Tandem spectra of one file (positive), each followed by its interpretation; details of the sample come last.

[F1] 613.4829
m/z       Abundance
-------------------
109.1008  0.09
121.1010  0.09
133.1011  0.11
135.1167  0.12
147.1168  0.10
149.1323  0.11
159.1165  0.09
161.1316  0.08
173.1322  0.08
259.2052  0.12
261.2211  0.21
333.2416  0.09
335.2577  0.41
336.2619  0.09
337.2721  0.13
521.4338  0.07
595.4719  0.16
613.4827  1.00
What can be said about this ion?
Composition C39H65O5+; not identified further. Likely class: Glycerolipids. Elutes at 9.6 min.
Assigned peaks: 613.4827 C39H65O5+ precursor; 595.4719 C39H63O4+ (loss of H2O); 521.4338 C36H57O2+ (loss of C3H8O3); 335.2577 C21H35O3+; 333.2416 C21H33O3+; 261.2211 C18H29O+; 259.2052 C18H27O+; 173.1322 C13H17+; 161.1316 C12H17+; 159.1165 C12H15+; 149.1323 C11H17+; 147.1168 C11H15+; 135.1167 C10H15+; 133.1011 C10H13+; 121.1010 C9H13+; 109.1008 C8H13+

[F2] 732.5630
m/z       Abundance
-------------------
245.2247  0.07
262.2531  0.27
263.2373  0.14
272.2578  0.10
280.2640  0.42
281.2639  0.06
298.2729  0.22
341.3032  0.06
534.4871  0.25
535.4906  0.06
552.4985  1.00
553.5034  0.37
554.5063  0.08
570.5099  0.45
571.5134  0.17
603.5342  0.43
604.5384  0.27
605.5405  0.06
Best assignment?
Likely formula C40H77NO10 ([M+H]+, ion C40H78NO10+). Likely class: Sphingolipids. Elutes at 9.7 min.
Assigned peaks: 603.5342 C39H71O4+ (loss of CH7NO6); 570.5099 C34H68NO5+ (loss of C6H10O5); 552.4985 C34H66NO4+ (loss of C6H12O6); 534.4871 C34H64NO3+ (loss of C6H14O7); 280.2640 C18H34NO+; 272.2578 C16H34NO2+; 263.2373 C18H31O+; 262.2531 C18H32N+

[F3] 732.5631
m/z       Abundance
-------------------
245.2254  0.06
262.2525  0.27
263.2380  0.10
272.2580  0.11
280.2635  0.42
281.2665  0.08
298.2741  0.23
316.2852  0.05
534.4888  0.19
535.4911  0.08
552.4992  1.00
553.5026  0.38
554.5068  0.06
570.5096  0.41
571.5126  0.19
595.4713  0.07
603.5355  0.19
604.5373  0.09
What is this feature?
Likely formula C40H77NO10 ([M+H]+, ion C40H78NO10+). Likely class: Sphingolipids. Elutes at 9.7 min.
Assigned peaks: 603.5355 C39H71O4+ (loss of CH7NO6); 570.5096 C34H68NO5+ (loss of C6H10O5); 552.4992 C34H66NO4+ (loss of C6H12O6); 534.4888 C34H64NO3+ (loss of C6H14O7); 316.2852 C18H38NO3+; 298.2741 C18H36NO2+; 280.2635 C18H34NO+; 272.2580 C16H34NO2+; 262.2525 C18H32N+; 245.2254 C18H29+

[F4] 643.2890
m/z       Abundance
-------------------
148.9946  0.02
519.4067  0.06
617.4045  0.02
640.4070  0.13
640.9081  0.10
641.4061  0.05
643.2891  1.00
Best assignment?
Not annotated. Elutes at 9.7 min.

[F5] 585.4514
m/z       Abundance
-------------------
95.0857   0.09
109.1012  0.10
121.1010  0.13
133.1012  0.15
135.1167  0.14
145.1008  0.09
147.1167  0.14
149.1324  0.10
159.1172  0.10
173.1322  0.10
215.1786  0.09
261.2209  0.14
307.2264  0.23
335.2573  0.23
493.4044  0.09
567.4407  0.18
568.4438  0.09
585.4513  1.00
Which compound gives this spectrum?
Composition C37H61O5+; not identified further. Likely class: Glycerolipids. Elutes at 9.8 min.
Assigned peaks: 585.4513 C37H61O5+ precursor; 567.4407 C37H59O4+ (loss of H2O); 493.4044 C34H53O2+ (loss of C3H8O3); 335.2573 C21H35O3+; 307.2264 C19H31O3+; 261.2209 C18H29O+; 215.1786 C16H23+; 173.1322 C13H17+; 159.1172 C12H15+; 149.1324 C11H17+; 147.1167 C11H15+; 145.1008 C11H13+; 135.1167 C10H15+; 133.1012 C10H13+; 121.1010 C9H13+; 109.1012 C8H13+; 95.0857 C7H11+

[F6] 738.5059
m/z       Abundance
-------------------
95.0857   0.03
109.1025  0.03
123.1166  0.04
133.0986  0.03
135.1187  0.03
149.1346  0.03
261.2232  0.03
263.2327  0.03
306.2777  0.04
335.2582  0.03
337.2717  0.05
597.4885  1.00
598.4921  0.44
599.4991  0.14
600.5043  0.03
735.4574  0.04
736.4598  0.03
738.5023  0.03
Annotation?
[M+H]+ of PE 36:5, C41H72NO8P (rule-based lipid annotation). Elutes at 10.2 min.
Assigned peaks: 738.5023 C41H73NO8P+ precursor; 597.4885 C39H65O4+ (loss of C2H8NO4P)

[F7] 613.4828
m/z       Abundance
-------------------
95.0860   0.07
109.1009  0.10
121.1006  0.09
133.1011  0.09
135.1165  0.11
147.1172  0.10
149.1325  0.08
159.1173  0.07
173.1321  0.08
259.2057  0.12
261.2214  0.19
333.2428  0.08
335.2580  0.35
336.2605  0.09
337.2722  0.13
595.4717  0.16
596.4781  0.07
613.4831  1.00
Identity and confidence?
Composition C39H65O5+; not identified further. Likely class: Glycerolipids. Elutes at 10.2 min.
Assigned peaks: 613.4831 C39H65O5+ precursor; 596.4781 C39H64O4+•; 595.4717 C39H63O4+ (loss of H2O); 335.2580 C21H35O3+; 333.2428 C21H33O3+; 261.2214 C18H29O+; 259.2057 C18H27O+; 173.1321 C13H17+; 159.1173 C12H15+; 149.1325 C11H17+; 147.1172 C11H15+; 135.1165 C10H15+; 133.1011 C10H13+; 121.1006 C9H13+; 109.1009 C8H13+; 95.0860 C7H11+

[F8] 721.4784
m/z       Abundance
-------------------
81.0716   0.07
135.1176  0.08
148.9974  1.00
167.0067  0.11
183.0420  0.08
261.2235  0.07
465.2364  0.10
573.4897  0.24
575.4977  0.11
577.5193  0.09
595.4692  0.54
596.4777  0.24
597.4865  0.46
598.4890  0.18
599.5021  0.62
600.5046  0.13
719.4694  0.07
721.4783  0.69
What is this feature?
[M+Na]+ of C39H71O8P: CCC=CCC=CCC=CCCCCCCCC(=O)OC(COC(=O)CCCCCCCCCCCCCCC)COP(=O)(O)OCC, or an isomer much like it. Elutes at 10.5 min.
Assigned peaks: 721.4783 C39H71NaO8P+ precursor; 599.5021 C37H68NaO4+ (loss of C2H3O4P); 597.4865 C37H66NaO4+ (loss of C2H5O4P); 577.5193 C37H69O4+ (loss of C2H2NaO4P); 465.2364 C23H39NaO6P+; 148.9974 C2H7NaO4P+; 135.1176 C10H15+
Candidates for C39H71O8P [M+Na]+, with the chance of each: 0.37 CCC=CCC=CCC=CCCCCCCCC(=O)OC(COC(=O)CCCCCCCCCCCCCCC)COP(=O)(O)OCC; 0.04 CCCC=CCC=CCCCCCCCC(=O)OC(COC(=O)CCCCCCCC=CCCCCCCCC)COP(=O)(O)OCC; 0.03 CCC=CCC=CCC=CCCCCCCCCCC(=O)OC(COC(=O)CCCCCCCCCCCCC)COP(=O)(O)OCC; 0.56 other

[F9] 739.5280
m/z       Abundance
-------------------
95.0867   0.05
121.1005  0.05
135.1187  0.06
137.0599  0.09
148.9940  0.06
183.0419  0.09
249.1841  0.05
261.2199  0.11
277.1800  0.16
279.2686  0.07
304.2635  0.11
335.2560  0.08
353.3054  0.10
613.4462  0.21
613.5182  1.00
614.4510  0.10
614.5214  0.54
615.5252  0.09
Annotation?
Likely formula C42H75O8P ([M+H]+, ion C42H76O8P+). Likely class: Glycerophospholipids. Elutes at 10.6 min.
Assigned peaks: 613.5182 C40H69O4+ (loss of C2H7O4P); 353.3054 C22H41O3+; 279.2686 C19H35O+; 277.1800 C17H25O3+; 249.1841 C16H25O2+; 183.0419 C5H12O5P+; 137.0599 C8H9O2+; 121.1005 C9H13+
Candidates for C42H75O8P [M+H]+, with the chance of each: 0.43 CCC=CCC=CCC=CCCCCCCCC(=O)OC(COC(=O)CCCCCCCC=CCCCCCCCCC)COP(=O)(O)OCC; 0.06 CCC=CCC=CCC=CCCCCCCCC(=O)OCC(COP(=O)(O)OCC)OC(=O)CCCCCCCC=CCCCCCCCCC (in silico); 0.51 other

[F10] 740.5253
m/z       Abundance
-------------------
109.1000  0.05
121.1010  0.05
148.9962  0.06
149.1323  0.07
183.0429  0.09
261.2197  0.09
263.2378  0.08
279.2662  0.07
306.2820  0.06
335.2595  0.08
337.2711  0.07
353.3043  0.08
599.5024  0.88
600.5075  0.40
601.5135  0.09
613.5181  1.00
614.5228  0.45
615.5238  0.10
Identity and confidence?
Lipid: PE 36:4 (C41H74NO8P, [M+H]+). Elutes at 10.9 min.
Assigned peaks: 613.5181 C40H69O4+ (loss of CH6NO4P); 599.5024 C39H67O4+ (loss of C2H8NO4P); 353.3043 C22H41O3+; 263.2378 C18H31O+; 149.1323 C11H17+; 121.1010 C9H13+

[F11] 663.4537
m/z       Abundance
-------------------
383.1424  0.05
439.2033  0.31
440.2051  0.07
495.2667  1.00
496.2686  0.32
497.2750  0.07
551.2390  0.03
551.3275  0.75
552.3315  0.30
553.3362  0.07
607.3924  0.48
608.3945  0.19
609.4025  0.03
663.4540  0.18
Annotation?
[M+H]+ of Tris(2,4-di-tert-butylphenyl)phosphate (C42H63O4P); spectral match. CC(C)(C)c1ccc(OP(=O)(Oc2ccc(C(C)(C)C)cc2C(C)(C)C)Oc2ccc(C(C)(C)C)cc2C(C)(C)C)c(C(C)(C)C)c1. Class: Organic phosphoric acids and derivatives. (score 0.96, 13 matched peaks). Elutes at 11.8 min.
Assigned peaks: 663.4540 C42H64O4P+ precursor; 607.3924 C38H56O4P+ (loss of C4H8); 551.3275 C34H48O4P+ (loss of C8H16); 495.2667 C30H40O4P+ (loss of C12H24); 439.2033 C26H32O4P+

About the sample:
Source given for the study: food metagenome
Acquired on: maXis
Method: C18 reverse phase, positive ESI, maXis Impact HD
Extract: ethanol-water
Material: food
Dataset: GFOP - Food - Plate1-26;28
